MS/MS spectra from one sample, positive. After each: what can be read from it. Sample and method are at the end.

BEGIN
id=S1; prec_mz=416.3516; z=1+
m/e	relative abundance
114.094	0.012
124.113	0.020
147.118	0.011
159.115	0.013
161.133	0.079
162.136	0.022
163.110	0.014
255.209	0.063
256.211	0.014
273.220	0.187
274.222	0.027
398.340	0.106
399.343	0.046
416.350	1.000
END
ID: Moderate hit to Tomatidine, CC1CCC2(NC1)OC1CC3C4CCC5CC(O)CCC5(C)C4CCC3(C)C1C2C; C27H45NO2 as [M+H]+. The formula is firmer than the structure. Elutes at 3.5 min.
Peak formulas, by exact mass: 416.350 C27H46NO2+ precursor | 398.340 C27H44NO+ (loss of H2O) | 273.220 C19H29O+ (loss of C8H17NO) | 255.209 C19H27+ (loss of C8H19NO2) | 161.133 C12H17+

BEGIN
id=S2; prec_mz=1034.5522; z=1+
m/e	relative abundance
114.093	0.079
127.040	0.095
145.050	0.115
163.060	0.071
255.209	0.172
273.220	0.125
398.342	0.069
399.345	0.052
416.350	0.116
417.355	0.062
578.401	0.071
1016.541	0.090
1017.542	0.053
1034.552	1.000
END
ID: Tentative: Tomatine (C50H83NO21, [M+H]+), CC1CCC2(NC1)OC1CC3C4CCC5CC(OC6OC(CO)C(OC7OC(CO)C(O)C(OC8OCC(O)C(O)C8O)C7OC7OC(CO)C(O)C(O)C7O)C(O)C6O)CCC5(C)C4CCC3(C)C1C2C, or a close isomer. Elutes at 3.5 min.
Peak formulas, by exact mass: 1034.552 C50H84NO21+ precursor | 1016.541 C50H82NO20+ (loss of H2O) | 578.401 C33H56NO7+ | 416.350 C27H46NO2+ | 398.342 C27H44NO+ | 273.220 C19H29O+ | 255.209 C19H27+ | 163.060 C6H11O5+ | 145.050 C6H9O4+ | 127.040 C6H7O3+

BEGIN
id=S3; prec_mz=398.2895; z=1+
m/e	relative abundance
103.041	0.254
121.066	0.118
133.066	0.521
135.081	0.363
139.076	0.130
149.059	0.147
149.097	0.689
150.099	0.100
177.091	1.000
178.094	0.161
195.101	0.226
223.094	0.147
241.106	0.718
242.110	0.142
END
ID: Ion formula C22H40NO5+; adduct and structure open. Elutes at 6.6 min.
Peak formulas, by exact mass: 241.106 C12H17O5+ (loss of C10H23N) | 195.101 C11H15O3+ | 177.091 C11H13O2+ | 149.097 C10H13O+ | 149.059 C9H9O2+ | 139.076 C8H11O2+ | 135.081 C9H11O+ | 133.066 C9H9O+ | 121.066 C8H9O+

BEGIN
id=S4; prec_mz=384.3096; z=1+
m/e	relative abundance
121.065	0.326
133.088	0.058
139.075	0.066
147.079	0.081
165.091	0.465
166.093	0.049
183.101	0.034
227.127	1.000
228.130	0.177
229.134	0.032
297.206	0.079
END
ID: Ion C22H42NO4+, likely [M+NH4]+ of C22H38O4; structure open. Elutes at 6.7 min.
Peak formulas, by exact mass: 297.206 C17H29O4+ (loss of C5H13N) | 227.127 C12H19O4+ (loss of C10H23N) | 165.091 C10H13O2+ | 147.079 C10H11O+ | 139.075 C8H11O2+ | 121.065 C8H9O+

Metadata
Organisms in the study include: Blanks, Standards, Soil
Preparation in this study: Extraction in 2:2:1 ethyl acetate:methanol:water, resuspended in 9:1 methanol:water with glycocholic acid; Agilent 1290 UHPLC C18 Kinetex column, Maxis QTOF, positive ESI, data-dependent MS/MS.
Material: soil
Title: 3D Nightshades Soils, Blanks, Standards
